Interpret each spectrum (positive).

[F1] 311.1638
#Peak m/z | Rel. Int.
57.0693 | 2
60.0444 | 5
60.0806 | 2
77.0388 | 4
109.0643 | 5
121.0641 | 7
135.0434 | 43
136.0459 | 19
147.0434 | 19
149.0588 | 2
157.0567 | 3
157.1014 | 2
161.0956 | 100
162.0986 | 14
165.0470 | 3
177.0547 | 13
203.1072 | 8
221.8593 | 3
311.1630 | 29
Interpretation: Level 3: C20H22O3 | [M+H]+ | Avobenzone or isomer | COc1ccc(C(=O)CC(=O)c2ccc(C(C)(C)C)cc2)cc1. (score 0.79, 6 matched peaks). Retention time: 362 s.
Fragment ions: m/z 311.1630 C20H23O3+ (precursor); m/z 203.1072 C13H15O2+; m/z 177.0547 C10H9O3+; m/z 161.0956 C11H13O+; m/z 147.0434 C9H7O2+; m/z 135.0434 C8H7O2+

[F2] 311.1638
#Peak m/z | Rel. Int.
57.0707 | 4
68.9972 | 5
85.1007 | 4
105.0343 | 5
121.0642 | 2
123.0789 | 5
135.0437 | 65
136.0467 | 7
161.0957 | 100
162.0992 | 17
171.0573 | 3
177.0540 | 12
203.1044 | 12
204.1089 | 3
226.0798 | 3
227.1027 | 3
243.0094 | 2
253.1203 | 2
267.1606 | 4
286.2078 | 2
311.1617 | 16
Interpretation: C20H22O3, seen as [M+H]+; assigned to Avobenzone, COc1ccc(C(=O)CC(=O)c2ccc(C(C)(C)C)cc2)cc1. Class: Linear 1,3-diarylpropanoids. Estimated probability 0.96. Retention time: 364 s.
Chance of each structure for C20H22O3 [M+H]+: 0.96 Avobenzone, COc1ccc(C(=O)CC(=O)c2ccc(C(C)(C)C)cc2)cc1; 0.04 none of these
Fragment ions: m/z 311.1617 C20H23O3+ (precursor); m/z 177.0540 C10H9O3+ from *C(=O)CC(=O)c1ccc(OC)cc1; m/z 161.0957 C11H13O+ from *C(=O)c1ccc(C(C)(C)C)cc1; m/z 135.0437 C8H7O2+ methylenedioxybenzyl or methoxybenzoyl; m/z 105.0343 C7H5O+ benzoyl; m/z 68.9972 C3HO2+; m/z 57.0707 C4H9+ from *C(C)(C)C

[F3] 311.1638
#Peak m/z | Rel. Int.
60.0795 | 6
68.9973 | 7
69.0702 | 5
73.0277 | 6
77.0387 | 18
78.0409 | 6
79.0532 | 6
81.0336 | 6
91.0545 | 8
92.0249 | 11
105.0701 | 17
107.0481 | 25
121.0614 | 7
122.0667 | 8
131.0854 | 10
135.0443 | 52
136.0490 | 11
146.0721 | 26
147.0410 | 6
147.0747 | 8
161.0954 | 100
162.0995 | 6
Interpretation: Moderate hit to Avobenzone, COc1ccc(C(=O)CC(=O)c2ccc(C(C)(C)C)cc2)cc1; C20H22O3 as [M+H]+. The formula is firmer than the structure. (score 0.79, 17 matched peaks). Retention time: 364 s.
Fragment ions: m/z 161.0954 C11H13O+; m/z 146.0721 C10H10O+•; m/z 135.0443 C8H7O2+; m/z 131.0854 C10H11+; m/z 107.0481 C7H7O+; m/z 105.0701 C8H9+; m/z 92.0249 C6H4O+•; m/z 91.0545 C7H7+; m/z 77.0387 C6H5+; m/z 68.9973 C3HO2+

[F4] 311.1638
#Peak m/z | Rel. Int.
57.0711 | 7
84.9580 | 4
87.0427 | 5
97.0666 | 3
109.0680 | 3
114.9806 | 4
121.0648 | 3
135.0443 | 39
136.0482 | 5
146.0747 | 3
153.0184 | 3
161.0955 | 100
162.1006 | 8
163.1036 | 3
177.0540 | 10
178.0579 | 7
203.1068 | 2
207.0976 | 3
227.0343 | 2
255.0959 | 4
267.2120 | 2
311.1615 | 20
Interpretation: C20H22O3, seen as [M+H]+; assigned to Avobenzone, COc1ccc(C(=O)CC(=O)c2ccc(C(C)(C)C)cc2)cc1. Class: Linear 1,3-diarylpropanoids. Estimated probability 0.95. Retention time: 365 s.
Chance of each structure for C20H22O3 [M+H]+: 0.95 Avobenzone, COc1ccc(C(=O)CC(=O)c2ccc(C(C)(C)C)cc2)cc1; 0.05 none of these
Fragment ions: m/z 311.1615 C20H23O3+ (precursor); m/z 177.0540 C10H9O3+ from *C(=O)CC(=O)c1ccc(OC)cc1; m/z 161.0955 C11H13O+ from *C(=O)c1ccc(C(C)(C)C)cc1; m/z 135.0443 C8H7O2+ methylenedioxybenzyl or methoxybenzoyl

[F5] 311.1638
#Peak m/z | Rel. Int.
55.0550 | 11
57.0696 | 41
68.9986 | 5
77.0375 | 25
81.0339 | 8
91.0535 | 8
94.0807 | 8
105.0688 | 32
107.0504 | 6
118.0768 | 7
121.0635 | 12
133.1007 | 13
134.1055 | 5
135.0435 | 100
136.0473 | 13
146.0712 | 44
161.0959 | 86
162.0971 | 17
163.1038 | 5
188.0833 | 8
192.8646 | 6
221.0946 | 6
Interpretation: C20H22O3, seen as [M+H]+; assigned to Avobenzone, COc1ccc(C(=O)CC(=O)c2ccc(C(C)(C)C)cc2)cc1. Class: Linear 1,3-diarylpropanoids. Estimated probability 0.98. Retention time: 365 s.
Chance of each structure for C20H22O3 [M+H]+: 0.98 Avobenzone, COc1ccc(C(=O)CC(=O)c2ccc(C(C)(C)C)cc2)cc1; 0.02 none of these
Fragment ions: m/z 161.0959 C11H13O+ from *C(=O)c1ccc(C(C)(C)C)cc1; m/z 135.0435 C8H7O2+ methylenedioxybenzyl or methoxybenzoyl; m/z 133.1007 C10H13+ from *c1ccc(C(C)(C)C)cc1; m/z 91.0535 C7H7+; m/z 81.0339 C5H5O+; m/z 77.0375 C6H5+ phenyl; m/z 57.0696 C4H9+ from *C(C)(C)C; m/z 55.0550 C4H7+

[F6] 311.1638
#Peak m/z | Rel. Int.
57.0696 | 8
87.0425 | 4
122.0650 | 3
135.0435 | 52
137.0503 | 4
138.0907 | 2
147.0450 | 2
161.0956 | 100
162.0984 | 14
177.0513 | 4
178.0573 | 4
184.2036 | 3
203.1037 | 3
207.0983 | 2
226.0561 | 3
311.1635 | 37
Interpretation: C20H22O3, seen as [M+H]+; assigned to Avobenzone, COc1ccc(C(=O)CC(=O)c2ccc(C(C)(C)C)cc2)cc1. Class: Linear 1,3-diarylpropanoids. Estimated probability 0.96. Retention time: 366 s.
Chance of each structure for C20H22O3 [M+H]+: 0.96 Avobenzone, COc1ccc(C(=O)CC(=O)c2ccc(C(C)(C)C)cc2)cc1; 0.04 none of these
Fragment ions: m/z 311.1635 C20H23O3+ (precursor); m/z 161.0956 C11H13O+ from *C(=O)c1ccc(C(C)(C)C)cc1; m/z 135.0435 C8H7O2+ methylenedioxybenzyl or methoxybenzoyl; m/z 57.0696 C4H9+ from *C(C)(C)C

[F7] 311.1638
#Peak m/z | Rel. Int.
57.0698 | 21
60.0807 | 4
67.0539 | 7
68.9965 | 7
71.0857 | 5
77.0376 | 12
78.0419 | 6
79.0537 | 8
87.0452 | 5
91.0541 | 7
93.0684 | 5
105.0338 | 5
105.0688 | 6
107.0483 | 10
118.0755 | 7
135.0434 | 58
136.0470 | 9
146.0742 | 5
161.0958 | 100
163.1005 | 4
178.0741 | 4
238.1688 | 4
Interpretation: Level 3: C20H22O3 | [M+H]+ | Avobenzone or isomer | c1cc(C(=O)CC(=O)c2ccc(C(C)(C)C)cc2)ccc1OC. (Phenylpropanoids and polyketides / Linear 1,3-diarylpropanoids). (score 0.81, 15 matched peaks). Retention time: 366 s.
Fragment ions: m/z 161.0958 C11H13O+; m/z 135.0434 C8H7O2+; m/z 107.0483 C7H7O+; m/z 105.0338 C7H5O+; m/z 91.0541 C7H7+; m/z 79.0537 C6H7+; m/z 77.0376 C6H5+; m/z 68.9965 C3HO2+; m/z 57.0698 C4H9+

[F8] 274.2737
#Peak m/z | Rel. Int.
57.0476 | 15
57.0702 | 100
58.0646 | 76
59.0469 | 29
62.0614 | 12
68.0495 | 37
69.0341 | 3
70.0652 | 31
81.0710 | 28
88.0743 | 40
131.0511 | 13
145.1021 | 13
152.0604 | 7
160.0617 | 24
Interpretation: C16H36NO2+; most likely C16H35NO2 as [M+H]+. No structure assigned. Estimated probability 0.92. Retention time: 367 s.
Chance of each structure: 0.30 Lauryldiethanolamine, CCCCCCCCCCCCN(CCO)CCO as [M+H]+; 0.07 3-[decyl(3-hydroxypropyl)amino]propan-1-ol, CCCCCCCCCCN(CCCO)CCCO as [M+H]+; 0.05 Palmitic acid, CCCCCCCCCCCCCCCC(=O)O as [M+NH4]+; 0.58 none of these
Fragment ions: m/z 70.0652 C4H8N+; m/z 68.0495 C4H6N+; m/z 58.0646 C3H8N+; m/z 57.0702 C4H9+

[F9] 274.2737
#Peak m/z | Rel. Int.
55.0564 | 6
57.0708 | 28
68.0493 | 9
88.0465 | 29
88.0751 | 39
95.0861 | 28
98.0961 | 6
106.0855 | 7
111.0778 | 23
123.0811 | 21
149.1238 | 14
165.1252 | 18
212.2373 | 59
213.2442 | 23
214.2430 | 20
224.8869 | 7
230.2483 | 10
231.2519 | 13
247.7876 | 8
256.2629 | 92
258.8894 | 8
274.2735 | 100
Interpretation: Ion formula C16H36NO2+; adduct and structure open. Estimated probability 0.97. Retention time: 369 s.
Chance of each structure: 0.30 Lauryldiethanolamine, CCCCCCCCCCCCN(CCO)CCO as [M+H]+; 0.06 Palmitic acid, CCCCCCCCCCCCCCCC(=O)O as [M+NH4]+; 0.64 none of these
Fragment ions: m/z 274.2735 C16H36NO2+ (precursor); m/z 256.2629 C16H34NO+ loss of H2O; m/z 230.2483 C14H32NO+ loss of C2H4O; m/z 212.2373 C14H30N+ loss of C2H6O2; m/z 106.0855 C4H12NO2+; m/z 98.0961 C6H12N+; m/z 95.0861 C7H11+; m/z 88.0751 C4H10NO+; m/z 68.0493 C4H6N+

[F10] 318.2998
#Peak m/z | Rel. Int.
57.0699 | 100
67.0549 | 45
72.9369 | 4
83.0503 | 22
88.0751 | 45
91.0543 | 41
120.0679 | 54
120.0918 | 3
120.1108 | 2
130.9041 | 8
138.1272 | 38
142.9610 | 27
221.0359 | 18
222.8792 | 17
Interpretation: Ion formula C18H40NO3+; adduct and structure open. Estimated probability 0.90. Retention time: 369 s.
Chance of each structure for C18H36O3 [M+NH4]+: 0.30 2-hydroxyoctadecanoate, CCCCCCCCCCCCCCCCC(O)C(=O)O; 0.04 10-hydroxydecyl octanoate, CCCCCCCC(=O)OCCCCCCCCCCO (in silico); 0.03 Hydroxystearate, CCCCCCCCCCCCCCCCCC(=O)OO; 0.63 none of these
Fragment ions: m/z 138.1272 C9H16N+; m/z 91.0543 C7H7+; m/z 88.0751 C4H10NO+; m/z 67.0549 C5H7+; m/z 57.0699 C4H9+

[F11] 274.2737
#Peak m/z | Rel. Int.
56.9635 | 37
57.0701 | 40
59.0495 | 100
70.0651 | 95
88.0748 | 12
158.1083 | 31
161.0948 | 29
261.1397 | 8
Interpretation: C16H36NO2+; most likely C16H35NO2 as [M+H]+. No structure assigned. Estimated probability 0.96. Retention time: 370 s.
Chance of each structure: 0.46 Lauryldiethanolamine, CCCCCCCCCCCCN(CCO)CCO as [M+H]+; 0.08 Ethyl myristate, CCCCCCCCCCCCCC(=O)OCC as [M+NH4]+; 0.46 none of these
Fragment ions: m/z 88.0748 C4H10NO+; m/z 70.0651 C4H8N+; m/z 59.0495 C3H7O+; m/z 57.0701 C4H9+

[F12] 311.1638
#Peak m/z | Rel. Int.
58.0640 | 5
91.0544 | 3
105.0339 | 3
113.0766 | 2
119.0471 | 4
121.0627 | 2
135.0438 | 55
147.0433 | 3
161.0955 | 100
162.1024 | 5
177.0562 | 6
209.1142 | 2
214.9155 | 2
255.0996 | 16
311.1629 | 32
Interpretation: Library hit: Avobenzone; C20H22O3; [M+H]+; COc1ccc(C(=O)CC(=O)c2ccc(C(C)(C)C)cc2)cc1. (Phenylpropanoids and polyketides / Linear 1,3-diarylpropanoids). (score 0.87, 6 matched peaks). Retention time: 371 s.
Fragment ions: m/z 311.1629 C20H23O3+ (precursor); m/z 161.0955 C11H13O+ from *C(=O)c1ccc(C(C)(C)C)cc1; m/z 147.0433 C9H7O2+; m/z 135.0438 C8H7O2+ methylenedioxybenzyl or methoxybenzoyl; m/z 105.0339 C7H5O+ benzoyl

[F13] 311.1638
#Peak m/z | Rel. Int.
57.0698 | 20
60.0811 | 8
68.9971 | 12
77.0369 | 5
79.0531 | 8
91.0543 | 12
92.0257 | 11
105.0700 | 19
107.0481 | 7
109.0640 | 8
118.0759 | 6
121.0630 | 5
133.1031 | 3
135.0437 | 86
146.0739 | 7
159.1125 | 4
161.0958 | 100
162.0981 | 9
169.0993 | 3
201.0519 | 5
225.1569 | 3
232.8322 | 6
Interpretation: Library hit: Avobenzone; C20H22O3; [M+H]+; COc1ccc(C(=O)CC(=O)c2ccc(C(C)(C)C)cc2)cc1. Class: Phenylpropanoids and polyketides / Linear 1,3-diarylpropanoids. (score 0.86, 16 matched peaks). Retention time: 371 s.
Fragment ions: m/z 161.0958 C11H13O+ from *C(=O)c1ccc(C(C)(C)C)cc1; m/z 135.0437 C8H7O2+ methylenedioxybenzyl or methoxybenzoyl; m/z 109.0640 C7H9O+ from *c1ccc(OC)cc1; m/z 107.0481 C7H7O+ from *c1ccc(OC)cc1; m/z 105.0700 C8H9+; m/z 92.0257 C6H4O+•; m/z 91.0543 C7H7+; m/z 68.9971 C3HO2+; m/z 57.0698 C4H9+ from *C(C)(C)C

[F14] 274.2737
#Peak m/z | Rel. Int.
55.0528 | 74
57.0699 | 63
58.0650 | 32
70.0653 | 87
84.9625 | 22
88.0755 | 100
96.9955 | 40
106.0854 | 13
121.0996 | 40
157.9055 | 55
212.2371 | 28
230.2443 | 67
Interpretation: C16H36NO2+; most likely C16H35NO2 as [M+H]+. No structure assigned. Estimated probability 0.92. Retention time: 371 s.
Chance of each structure: 0.44 Lauryldiethanolamine, CCCCCCCCCCCCN(CCO)CCO as [M+H]+; 0.09 Palmitic acid, CCCCCCCCCCCCCCCC(=O)O as [M+NH4]+; 0.47 none of these
Fragment ions: m/z 212.2371 C14H30N+ loss of C2H6O2; m/z 106.0854 C4H12NO2+; m/z 88.0755 C4H10NO+; m/z 70.0653 C4H8N+; m/z 58.0650 C3H8N+; m/z 57.0699 C4H9+

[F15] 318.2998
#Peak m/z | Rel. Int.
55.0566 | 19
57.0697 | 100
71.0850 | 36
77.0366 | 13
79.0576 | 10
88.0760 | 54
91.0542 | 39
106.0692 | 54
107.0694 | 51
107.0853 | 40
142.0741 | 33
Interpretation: Ion formula C18H40NO3+; adduct and structure open. Estimated probability 1.00. Retention time: 372 s.
Chance of each structure for C18H36O3 [M+NH4]+: 0.25 2-hydroxyoctadecanoate, CCCCCCCCCCCCCCCCC(O)C(=O)O; 0.04 2-Hydroxyethyl palmitate, CCCCCCCCCCCCCCCC(=O)OCCO; 0.71 none of these
Fragment ions: m/z 107.0853 C8H11+; m/z 107.0694 C4H11O3+; m/z 91.0542 C7H7+; m/z 88.0760 C4H10NO+; m/z 71.0850 C5H11+; m/z 57.0697 C4H9+

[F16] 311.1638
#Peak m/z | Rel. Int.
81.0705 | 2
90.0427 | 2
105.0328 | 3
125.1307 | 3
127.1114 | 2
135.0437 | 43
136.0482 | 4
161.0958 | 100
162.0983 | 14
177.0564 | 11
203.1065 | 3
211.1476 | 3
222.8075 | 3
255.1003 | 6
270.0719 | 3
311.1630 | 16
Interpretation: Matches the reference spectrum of Avobenzone. Formula C20H22O3, ion [M+H]+, structure COc1ccc(C(=O)CC(=O)c2ccc(C(C)(C)C)cc2)cc1. Compound class: Linear 1,3-diarylpropanoids. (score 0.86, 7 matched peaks). Retention time: 374 s.
Fragment ions: m/z 311.1630 C20H23O3+ (precursor); m/z 255.1003 C16H15O3+ from *c1ccc(C(=O)CC(=O)c2ccc(OC)cc2)cc1; m/z 203.1065 C13H15O2+ from *C(=O)CC(=O)c1ccc(C(C)(C)C)cc1; m/z 161.0958 C11H13O+ from *C(=O)c1ccc(C(C)(C)C)cc1; m/z 135.0437 C8H7O2+ methylenedioxybenzyl or methoxybenzoyl; m/z 105.0328 C7H5O+ benzoyl

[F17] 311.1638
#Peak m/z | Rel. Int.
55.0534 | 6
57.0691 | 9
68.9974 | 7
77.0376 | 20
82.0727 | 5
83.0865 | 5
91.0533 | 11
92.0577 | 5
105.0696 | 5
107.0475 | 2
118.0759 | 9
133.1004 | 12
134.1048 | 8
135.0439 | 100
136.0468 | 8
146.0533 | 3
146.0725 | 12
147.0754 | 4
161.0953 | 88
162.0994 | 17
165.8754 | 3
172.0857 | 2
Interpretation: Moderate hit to Avobenzone, COc1ccc(C(=O)CC(=O)c2ccc(C(C)(C)C)cc2)cc1; C20H22O3 as [M+H]+. The formula is firmer than the structure. Class: Phenylpropanoids and polyketides > Linear 1,3-diarylpropanoids. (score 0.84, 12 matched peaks). Retention time: 374 s.
Fragment ions: m/z 161.0953 C11H13O+; m/z 146.0725 C10H10O+•; m/z 135.0439 C8H7O2+; m/z 133.1004 C10H13+; m/z 105.0696 C8H9+; m/z 91.0533 C7H7+; m/z 77.0376 C6H5+; m/z 68.9974 C3HO2+; m/z 57.0691 C4H9+; m/z 55.0534 C4H7+

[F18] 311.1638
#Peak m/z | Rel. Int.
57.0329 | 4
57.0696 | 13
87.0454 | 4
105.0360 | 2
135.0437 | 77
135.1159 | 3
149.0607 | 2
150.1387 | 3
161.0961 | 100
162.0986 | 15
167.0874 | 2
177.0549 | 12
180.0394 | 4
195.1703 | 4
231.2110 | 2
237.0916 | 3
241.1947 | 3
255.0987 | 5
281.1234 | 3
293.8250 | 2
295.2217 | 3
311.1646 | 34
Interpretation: C20H22O3, [M+H]+: Avobenzone or an isomer (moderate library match). COc1ccc(C(=O)CC(=O)c2ccc(C(C)(C)C)cc2)cc1. Class: Phenylpropanoids and polyketides > Linear 1,3-diarylpropanoids. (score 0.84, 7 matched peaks). Retention time: 375 s.
Fragment ions: m/z 311.1646 C20H23O3+ (precursor); m/z 237.0916 C16H13O2+ loss of C4H10O; m/z 177.0549 C10H9O3+; m/z 161.0961 C11H13O+; m/z 135.1159 C10H15+; m/z 135.0437 C8H7O2+

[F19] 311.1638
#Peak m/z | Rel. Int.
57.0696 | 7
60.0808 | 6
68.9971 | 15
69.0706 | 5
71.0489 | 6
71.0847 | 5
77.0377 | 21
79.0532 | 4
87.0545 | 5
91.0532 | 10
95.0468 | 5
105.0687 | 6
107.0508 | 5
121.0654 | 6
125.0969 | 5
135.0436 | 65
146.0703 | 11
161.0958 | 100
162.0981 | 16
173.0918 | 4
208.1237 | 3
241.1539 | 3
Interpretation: Level 3: C20H22O3 | [M+H]+ | Avobenzone or isomer | COc1ccc(C(=O)CC(=O)c2ccc(C(C)(C)C)cc2)cc1. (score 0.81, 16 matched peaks). Retention time: 375 s.
Fragment ions: m/z 161.0958 C11H13O+; m/z 135.0436 C8H7O2+; m/z 91.0532 C7H7+; m/z 79.0532 C6H7+; m/z 77.0377 C6H5+; m/z 68.9971 C3HO2+; m/z 57.0696 C4H9+

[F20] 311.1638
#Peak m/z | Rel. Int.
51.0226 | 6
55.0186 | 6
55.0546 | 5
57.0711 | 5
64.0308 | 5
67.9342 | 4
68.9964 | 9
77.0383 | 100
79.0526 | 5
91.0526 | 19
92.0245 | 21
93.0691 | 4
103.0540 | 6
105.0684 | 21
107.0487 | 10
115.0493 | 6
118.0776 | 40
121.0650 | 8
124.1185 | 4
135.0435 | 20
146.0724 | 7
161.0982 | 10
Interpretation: [M+H]+ of C20H22O3. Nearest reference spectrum Avobenzone, COc1ccc(C(=O)CC(=O)c2ccc(C(C)(C)C)cc2)cc1; the fit is partial, so an isomer is as likely. Compound class: Linear 1,3-diarylpropanoids. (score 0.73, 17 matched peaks). Retention time: 375 s.
Fragment ions: m/z 135.0435 C8H7O2+; m/z 118.0776 C9H10+•; m/z 107.0487 C7H7O+; m/z 93.0691 C7H9+; m/z 77.0383 C6H5+; m/z 68.9964 C3HO2+

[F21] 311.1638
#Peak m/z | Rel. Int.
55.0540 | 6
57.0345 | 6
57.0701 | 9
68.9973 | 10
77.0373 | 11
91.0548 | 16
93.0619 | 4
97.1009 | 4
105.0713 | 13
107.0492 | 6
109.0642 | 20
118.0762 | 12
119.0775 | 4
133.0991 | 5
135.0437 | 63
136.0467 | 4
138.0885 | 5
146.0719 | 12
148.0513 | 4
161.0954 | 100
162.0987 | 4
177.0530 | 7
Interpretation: Level 2: Avobenzone | C20H22O3 | [M+H]+ | COc1ccc(C(=O)CC(=O)c2ccc(C(C)(C)C)cc2)cc1. Class: Phenylpropanoids and polyketides > Linear 1,3-diarylpropanoids. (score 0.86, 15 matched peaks). Retention time: 376 s.
Fragment ions: m/z 161.0954 C11H13O+ from *C(=O)c1ccc(C(C)(C)C)cc1; m/z 146.0719 C10H10O+•; m/z 135.0437 C8H7O2+ methylenedioxybenzyl or methoxybenzoyl; m/z 109.0642 C7H9O+ from *c1ccc(OC)cc1; m/z 107.0492 C7H7O+ from *c1ccc(OC)cc1; m/z 91.0548 C7H7+; m/z 68.9973 C3HO2+; m/z 57.0701 C4H9+ from *C(C)(C)C; m/z 55.0540 C4H7+

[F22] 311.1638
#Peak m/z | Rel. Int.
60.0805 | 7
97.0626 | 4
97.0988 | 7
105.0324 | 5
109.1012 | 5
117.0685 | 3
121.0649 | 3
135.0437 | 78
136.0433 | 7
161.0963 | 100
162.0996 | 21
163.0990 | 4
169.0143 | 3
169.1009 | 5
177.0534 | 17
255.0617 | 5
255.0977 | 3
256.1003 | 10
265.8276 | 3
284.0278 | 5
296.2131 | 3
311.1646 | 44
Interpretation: C20H22O3, seen as [M+H]+; assigned to Avobenzone, COc1ccc(C(=O)CC(=O)c2ccc(C(C)(C)C)cc2)cc1. Class: Linear 1,3-diarylpropanoids. Estimated probability 0.95. Retention time: 378 s.
Chance of each structure for C20H22O3 [M+H]+: 0.95 Avobenzone, COc1ccc(C(=O)CC(=O)c2ccc(C(C)(C)C)cc2)cc1; 0.05 none of these
Fragment ions: m/z 311.1646 C20H23O3+ (precursor); m/z 169.1009 C13H13+; m/z 161.0963 C11H13O+ from *C(=O)c1ccc(C(C)(C)C)cc1; m/z 135.0437 C8H7O2+ methylenedioxybenzyl or methoxybenzoyl; m/z 109.1012 C8H13+

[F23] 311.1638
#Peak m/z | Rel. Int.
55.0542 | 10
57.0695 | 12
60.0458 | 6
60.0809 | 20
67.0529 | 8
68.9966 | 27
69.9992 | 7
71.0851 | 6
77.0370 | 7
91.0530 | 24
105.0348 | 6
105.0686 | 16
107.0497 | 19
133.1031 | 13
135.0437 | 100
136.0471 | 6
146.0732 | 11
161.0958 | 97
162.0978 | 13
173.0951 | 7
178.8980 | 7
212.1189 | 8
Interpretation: C20H22O3, seen as [M+H]+; assigned to Avobenzone, COc1ccc(C(=O)CC(=O)c2ccc(C(C)(C)C)cc2)cc1. Class: Linear 1,3-diarylpropanoids. Estimated probability 0.97. Retention time: 378 s.
Chance of each structure for C20H22O3 [M+H]+: 0.97 Avobenzone, COc1ccc(C(=O)CC(=O)c2ccc(C(C)(C)C)cc2)cc1; 0.03 none of these
Fragment ions: m/z 173.0951 C12H13O+; m/z 161.0958 C11H13O+ from *C(=O)c1ccc(C(C)(C)C)cc1; m/z 146.0732 C10H10O+•; m/z 135.0437 C8H7O2+ methylenedioxybenzyl or methoxybenzoyl; m/z 107.0497 C7H7O+ from *c1ccc(OC)cc1; m/z 71.0851 C5H11+; m/z 68.9966 C3HO2+; m/z 57.0695 C4H9+ from *C(C)(C)C; m/z 55.0542 C4H7+

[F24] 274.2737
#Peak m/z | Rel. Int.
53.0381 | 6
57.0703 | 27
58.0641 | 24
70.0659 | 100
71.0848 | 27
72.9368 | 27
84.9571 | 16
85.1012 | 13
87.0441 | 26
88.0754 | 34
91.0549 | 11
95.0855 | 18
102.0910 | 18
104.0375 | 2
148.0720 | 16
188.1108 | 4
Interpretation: C16H36NO2+; most likely C16H35NO2 as [M+H]+. No structure assigned. Estimated probability 0.91. Retention time: 379 s.
Chance of each structure: 0.44 Lauryldiethanolamine, CCCCCCCCCCCCN(CCO)CCO as [M+H]+; 0.13 Palmitic acid, CCCCCCCCCCCCCCCC(=O)O as [M+NH4]+; 0.03 Ethyl myristate, CCCCCCCCCCCCCC(=O)OCC as [M+NH4]+; 0.40 none of these
Fragment ions: m/z 102.0910 C5H12NO+; m/z 95.0855 C7H11+; m/z 88.0754 C4H10NO+; m/z 87.0441 C4H7O2+; m/z 85.1012 C6H13+; m/z 71.0848 C5H11+; m/z 70.0659 C4H8N+; m/z 57.0703 C4H9+; m/z 53.0381 C4H5+

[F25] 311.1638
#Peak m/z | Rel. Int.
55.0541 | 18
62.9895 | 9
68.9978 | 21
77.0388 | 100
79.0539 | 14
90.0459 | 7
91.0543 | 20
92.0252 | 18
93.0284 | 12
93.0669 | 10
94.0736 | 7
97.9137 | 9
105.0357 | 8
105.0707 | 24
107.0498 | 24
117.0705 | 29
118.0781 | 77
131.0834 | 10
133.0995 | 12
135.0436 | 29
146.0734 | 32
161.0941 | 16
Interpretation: Tentative: Avobenzone (C20H22O3, [M+H]+), COc1ccc(C(=O)CC(=O)c2ccc(C(C)(C)C)cc2)cc1, or a close isomer. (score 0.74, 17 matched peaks). Retention time: 381 s.
Fragment ions: m/z 146.0734 C10H10O+•; m/z 135.0436 C8H7O2+; m/z 118.0781 C9H10+•; m/z 117.0705 C9H9+; m/z 107.0498 C7H7O+; m/z 105.0707 C8H9+; m/z 92.0252 C6H4O+•; m/z 91.0543 C7H7+; m/z 79.0539 C6H7+; m/z 77.0388 C6H5+; m/z 68.9978 C3HO2+

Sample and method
Acquired on: 6545 Q-TOF LC/MS
Sample: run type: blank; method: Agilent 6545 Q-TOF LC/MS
Study: South African Tunicate 2018 collection in Algoa Bay
Accession: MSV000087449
